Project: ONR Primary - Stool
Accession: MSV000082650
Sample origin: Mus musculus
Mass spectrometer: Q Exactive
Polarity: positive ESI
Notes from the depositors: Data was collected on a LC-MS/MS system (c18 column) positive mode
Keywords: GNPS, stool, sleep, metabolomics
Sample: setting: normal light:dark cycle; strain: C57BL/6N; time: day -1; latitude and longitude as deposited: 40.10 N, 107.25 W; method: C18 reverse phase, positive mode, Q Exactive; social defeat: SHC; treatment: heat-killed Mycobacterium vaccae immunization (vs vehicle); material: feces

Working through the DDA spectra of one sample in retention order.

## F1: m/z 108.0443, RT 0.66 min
53.0391 22 C4H5+
71.9295 7
72.9374 9
79.0544 11
80.0496 100 C5H6N+
81.0339 3
89.9401 3
90.9476 4
91.0542 2
97.0075 4
108.0444 77 precursor
Which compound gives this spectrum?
Ion formula C6H6NO+; adduct and structure open. Estimated probability 1.00.

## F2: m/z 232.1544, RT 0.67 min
60.0812 10 C3H10N+
85.0285 100 C4H5O2+
86.0964 3
144.1018 2 C7H14NO2+
173.0808 15 C8H13O4+
232.1543 32 precursor
Annotation?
C11H22NO4, seen as [M]+: CAR 4:0.

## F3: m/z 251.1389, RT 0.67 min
72.0810 24 C4H10N+
89.1073 24 C4H13N2+
114.0660 12
145.0288 3
163.0389 100 C9H7O3+
209.0637 3
234.1128 18 C13H16NO3+
251.1379 23 precursor
Which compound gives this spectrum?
Formula C13H18N2O3, ion [M+H]+. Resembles Caffeoyl putrescin (NCCCCNC(=O)C=Cc1ccc(O)c(O)c1) but not peak for peak; possibly an isomer.

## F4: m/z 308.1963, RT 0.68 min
84.0808 40 C5H10N+
91.9129 6
116.1332 4
126.0915 9 C7H12NO+
130.0866 10 C6H12NO2+
137.1075 17 C8H13N2+
172.0972 6 C8H14NO3+
308.1959 100 precursor
What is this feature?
Ion formula C16H26N3O3+; adduct and structure open. Estimated probability 1.00.
Possible structures for C16H25N3O3 [M+H]+ (probability): CC(=O)NC(CCCCn1c(C)nc2c1CCCC2)C(=O)O (in silico) (9%); CC(=O)NC(CCCCn1ccnc1C1CCCC1)C(=O)O (in silico) (4%); something else (87%)

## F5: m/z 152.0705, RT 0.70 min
59.0733 24
59.9742 8
79.0543 13 C6H7+
111.9682 20
124.0758 55 C7H10NO+
128.0458 10
134.0603 55 C8H8NO+
152.0705 100 precursor
What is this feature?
Ion formula C8H10NO2+; adduct and structure open. Estimated probability 1.00.
Possible structures (probability): pyridoxine, Cc1ncc(CO)c(CO)c1O as [M+H-H2O]+ (30%); 4,5,6,7-tetrahydroisoindole-1,3-dione, O=C1NC(=O)C2=C1CCCC2 as [M+H]+ (6%); something else (64%)

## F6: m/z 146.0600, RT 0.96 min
82.0656 1
84.0447 1
91.0543 4 C7H7+
97.0071 1
117.0571 1
118.0651 40 C8H8N+
119.0495 1
122.0191 8
123.0225 1
124.0151 4
128.0495 14 C9H6N+
128.9507 5
146.0600 100 precursor
Best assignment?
Ion formula C9H8NO+; adduct and structure open. Estimated probability 1.00.

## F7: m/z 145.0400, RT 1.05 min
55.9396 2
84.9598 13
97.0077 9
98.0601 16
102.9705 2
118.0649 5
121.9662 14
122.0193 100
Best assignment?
No confident match or formula.

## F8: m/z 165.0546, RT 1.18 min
51.0144 3
60.9106 3
109.0645 5 C7H9O+
116.0558 3
119.0493 14 C8H7O+
120.0810 4
123.0438 34 C7H7O2+
127.1441 3
137.0598 100 C8H9O2+
142.9669 14
165.0548 81 precursor
Best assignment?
Ion formula C9H9O3+; adduct and structure open. Estimated probability 0.97.

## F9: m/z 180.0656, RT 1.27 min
66.0918 5
71.9502 6
106.0653 14 C7H8N+
108.0444 100 C6H6NO+
134.0602 28 C8H8NO+
152.0704 54 C8H10NO2+
159.0491 7
180.0652 28 precursor
What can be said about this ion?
Ion formula C9H10NO3+; adduct and structure open. Estimated probability 1.00.
Possible structures (probability): 2-[2-formyl-5-(hydroxymethyl)pyrrol-1-yl]propanoic acid, CC(C(=O)O)n1c(C=O)ccc1CO as [M+H-H2O]+ (in silico) (17%); CC1C(=O)OCc2ccc(C=O)n21 as [M+H]+ (4%); something else (79%)

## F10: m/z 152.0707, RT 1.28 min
58.0656 4
59.0734 8
75.9455 3
79.0545 15 C6H7+
80.0496 9 C5H6N+
106.0652 37 C7H8N+
107.9603 5
108.0444 100 C6H6NO+
111.9680 4
134.0599 37 C8H8NO+
152.0707 23 precursor
What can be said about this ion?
Ion formula C8H10NO2+; adduct and structure open. May be an in-source fragment. Estimated probability 1.00.

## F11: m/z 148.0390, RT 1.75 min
65.0389 10 C5H5+
84.0442 2
91.0544 4
92.0495 100 C6H6N+
97.0072 2
110.0600 28
120.0239 2
121.0648 8
124.0152 6
130.9663 7
138.0551 15
148.0392 65 precursor
Which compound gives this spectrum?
Ion formula C8H6NO2+; adduct and structure open. Estimated probability 1.00.

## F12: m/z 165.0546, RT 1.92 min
123.0440 30 C7H7O2+
136.0762 9
137.0597 9 C8H9O2+
142.9665 10
165.0545 100 precursor
Annotation?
Ion formula C9H9O3+; adduct and structure open. Estimated probability 0.92.

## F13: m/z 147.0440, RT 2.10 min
84.0444 7
84.0808 9
86.0966 7
91.0542 44 C7H7+
119.0490 100 C8H7O+
120.0527 2
123.9643 7
124.0147 16
128.9503 9
130.0495 2
130.0864 2
147.0439 84 precursor
What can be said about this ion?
Ion formula C9H7O2+; adduct and structure open. Estimated probability 1.00.

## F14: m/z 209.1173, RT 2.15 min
71.0494 8 C4H7O+
79.0544 10 C6H7+
91.0546 6 C7H7+
107.0491 6 C7H7O+
107.0855 24 C8H11+
119.0854 7 C9H11+
121.0646 17 C8H9O+
121.1010 18 C9H13+
125.0595 7 C7H9O2+
131.0856 58 C10H11+
145.1010 39 C11H13+
149.0961 88 C10H13O+
163.1116 38 C11H15O+
165.0906 18 C10H13O2+
167.1062 7 C10H15O2+
173.0969 5 C12H13O+
191.1062 58 C12H15O2+
209.1171 100 precursor
What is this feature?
Ion formula C12H17O3+; adduct and structure open. Estimated probability 1.00.

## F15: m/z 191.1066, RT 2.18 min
79.8916 3
91.0542 9 C7H7+
107.0853 5 C8H11+
117.0695 5 C9H9+
119.0857 8 C9H11+
131.0854 56 C10H11+
145.0647 6 C10H9O+
145.1014 37 C11H13+
146.0600 6
147.0804 7 C10H11O+
149.0964 19 C10H13O+
163.0753 22 C10H11O2+
163.1111 9 C11H15O+
173.0962 30 C12H13O+
191.1060 100 precursor
Annotation?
Ion formula C12H15O2+; adduct and structure open. Estimated probability 1.00.

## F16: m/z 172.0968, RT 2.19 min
65.8859 2
69.0702 81 C5H9+
70.0651 2
72.0447 5 C3H6NO+
72.0811 2
83.0857 5 C6H11+
84.0806 3
86.0964 42 C5H12N+
87.0076 2
89.0709 11
104.0342 100 C3H6NO3+
112.0757 18 C6H10NO+
116.0343 28 C4H6NO3+
126.0917 3
130.9666 6
148.9769 11
154.0862 14 C8H12NO2+
172.0968 58 precursor
Best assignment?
Ion C8H14NO3+, likely [M+H]+ of C8H13NO3; structure open. Estimated probability 0.72.

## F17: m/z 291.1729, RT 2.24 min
84.0808 40 C5H10N+
98.0963 3
132.0840 100 C6H14NS+
274.1072 3
291.1730 17 precursor
Best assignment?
Ion C13H27N2O3S+, likely [M+H]+ of C13H26N2O3S; structure open. Estimated probability 1.00.

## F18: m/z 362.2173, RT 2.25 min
60.0812 19 C3H10N+
85.0285 53 C4H5O2+
93.0697 2
95.0854 45 C7H11+
109.1009 9 C8H13+
127.0756 2
137.0959 25 C9H13O+
139.0751 9 C8H11O2+
144.1021 3 C7H14NO2+
155.1065 13 C9H15O2+
165.0910 53 C10H13O2+
178.0831 2
183.1015 11 C10H15O3+
201.1120 13 C10H17O4+
239.1280 27
283.0839 3
285.1326 2 C14H21O6+
362.2170 100 precursor
Annotation?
[M+H]+ of CAR 10:1;O3, C17H31NO7. Estimated probability 0.98.

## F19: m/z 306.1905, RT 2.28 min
62.0606 8 C2H8NO+
70.0655 11 C4H8N+
84.0811 8 C5H10N+
86.0962 9 C5H12N+
132.0653 7 C5H10NO3+
169.8023 6
192.1362 7
210.1488 23 C12H20NO2+
216.1911 7
228.1594 62 C12H22NO3+
246.1703 63 C12H24NO4+
252.1595 12 C14H22NO3+
270.1693 8 C14H24NO4+
306.1908 100 precursor
Best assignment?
Ion formula C14H28NO6+; adduct and structure open. Estimated probability 1.00.

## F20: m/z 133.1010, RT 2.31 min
55.0547 5 C4H7+
74.0240 5
86.0965 7
91.0542 45 C7H7+
92.9004 2
105.0699 91 C8H9+
131.0854 5
133.1011 100 precursor
What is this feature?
Ion formula C10H13+; adduct and structure open. Estimated probability 1.00.

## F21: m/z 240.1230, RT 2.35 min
60.9666 2
75.0025 1
126.0552 14 C6H8NO2+
142.1160 2
161.2119 2
168.0757 2
194.1175 71 C11H16NO2+
222.1116 2
240.1229 100 precursor
Annotation?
Ion C12H18NO4+, likely [M+H]+ of C12H17NO4; structure open. Estimated probability 0.99.

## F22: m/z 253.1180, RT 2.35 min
108.0442 4
135.0554 2
146.0965 4 C10H12N+
164.1070 54 C10H14NO+
189.1024 11 C11H13N2O+
208.0967 100 C11H14NO3+
209.0997 2
210.1126 38 C11H16NO3+
235.1076 19 C12H15N2O3+
236.0916 47 C12H14NO4+
237.0946 3
253.1178 11 precursor
Identity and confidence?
Ion C12H17N2O4+, likely [M+H]+ of C12H16N2O4; structure open. Estimated probability 0.88.

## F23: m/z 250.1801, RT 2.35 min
58.0655 9 C3H8N+
91.0542 82 C7H7+
92.0579 2
158.1176 32 C8H16NO2+
250.1799 100 precursor
Identity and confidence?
Ion C15H24NO2+, likely [M]+ of C15H24NO2; structure open. Likely class: Benzene and substituted derivatives. Estimated probability 0.91.
Possible structures for C15H24NO2 [M]+ (probability): C[N+](C)(CCCCCC(=O)O)Cc1ccccc1 (in silico) (23%); something else (77%)

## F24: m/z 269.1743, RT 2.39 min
95.0855 24 C7H11+
105.0697 23 C8H9+
107.0845 41 C8H11+
109.1012 22 C8H13+
133.1015 25 C10H13+
135.0801 76 C9H11O+
151.1116 17 C10H15O+
159.0799 17
163.1482 16 C12H19+
173.1326 19 C13H17+
175.1110 16 C12H15O+
179.1066 60 C11H15O2+
187.1482 21 C14H19+
191.1428 53 C13H19O+
193.1215 21 C12H17O2+
233.1535 68 C15H21O2+
251.1635 20 C15H23O3+
269.1730 100 precursor
What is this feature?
Ion formula C15H25O4+; adduct and structure open. Estimated probability 1.00.

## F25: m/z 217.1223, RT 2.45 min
67.0545 19 C5H7+
69.0338 28 C4H5O+
95.0491 40 C6H7O+
119.0853 20 C9H11+
121.0649 23 C8H9O+
123.0803 22 C8H11O+
135.0802 73 C9H11O+
143.0854 14 C11H11+
147.0803 14 C10H11O+
147.1168 15 C11H15+
156.0931 33 C12H12+•
171.1168 48 C13H15+
173.1327 14 C13H17+
175.0752 17 C11H11O2+
175.1116 22 C12H15O+
189.1272 45 C13H17O+
199.1115 100 C14H15O+
217.1221 89 precursor
Best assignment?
Ion formula C14H17O2+; adduct and structure open. Estimated probability 1.00.

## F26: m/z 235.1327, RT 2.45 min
69.0337 15 C4H5O+
95.0492 17 C6H7O+
113.0599 19 C6H9O2+
119.0856 19 C9H11+
121.0647 13 C8H9O+
133.1014 16 C10H13+
135.0803 100 C9H11O+
147.1166 21 C11H15+
149.0744 16
158.0811 17
161.1330 12 C12H17+
171.1171 14 C13H15+
175.0758 19 C11H11O2+
175.1122 18 C12H15O+
189.1270 32 C13H17O+
199.1117 12 C14H15O+
217.1228 14 C14H17O2+
235.1331 24 precursor
What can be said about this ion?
Ion formula C14H19O3+; adduct and structure open. Estimated probability 0.99.

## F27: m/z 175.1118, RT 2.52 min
70.0655 3
77.9646 4
81.0699 4 C6H9+
91.0541 32 C7H7+
101.0602 3
105.0699 27 C8H9+
116.0706 5
119.0485 5 C8H7O+
119.0855 16 C9H11+
129.0699 16 C10H9+
131.0855 84 C10H11+
133.0652 4 C9H9O+
133.1014 40 C10H13+
147.1165 25 C11H15+
157.1015 18 C12H13+
175.1115 100 precursor
What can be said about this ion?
Ion formula C12H15O+; adduct and structure open. Estimated probability 1.00.

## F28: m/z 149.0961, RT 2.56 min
55.0183 3 C3H3O+
79.0543 22 C6H7+
84.0444 2
89.9400 2
91.0542 13 C7H7+
93.0698 23 C7H9+
103.0543 13 C8H7+
105.0697 26 C8H9+
107.0491 10 C7H7O+
107.0854 39 C8H11+
121.0284 3
121.0648 15 C8H9O+
121.1009 10 C9H13+
125.9615 4
131.0491 12
131.0856 23 C10H11+
143.0121 2
149.0961 100 precursor
Identity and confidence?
Ion formula C10H13O+; adduct and structure open. Estimated probability 1.00.

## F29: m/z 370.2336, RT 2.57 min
83.0605 1
95.0600 6 C5H7N2+
110.0713 54 C5H8N3+
112.0867 4 C5H10N3+
156.0767 18 C6H10N3O2+
324.2278 23 C17H30N3O3+
325.2307 2
370.2337 100 precursor
What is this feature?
Ion formula probably C18H32N3O5+. Estimated probability 0.84.
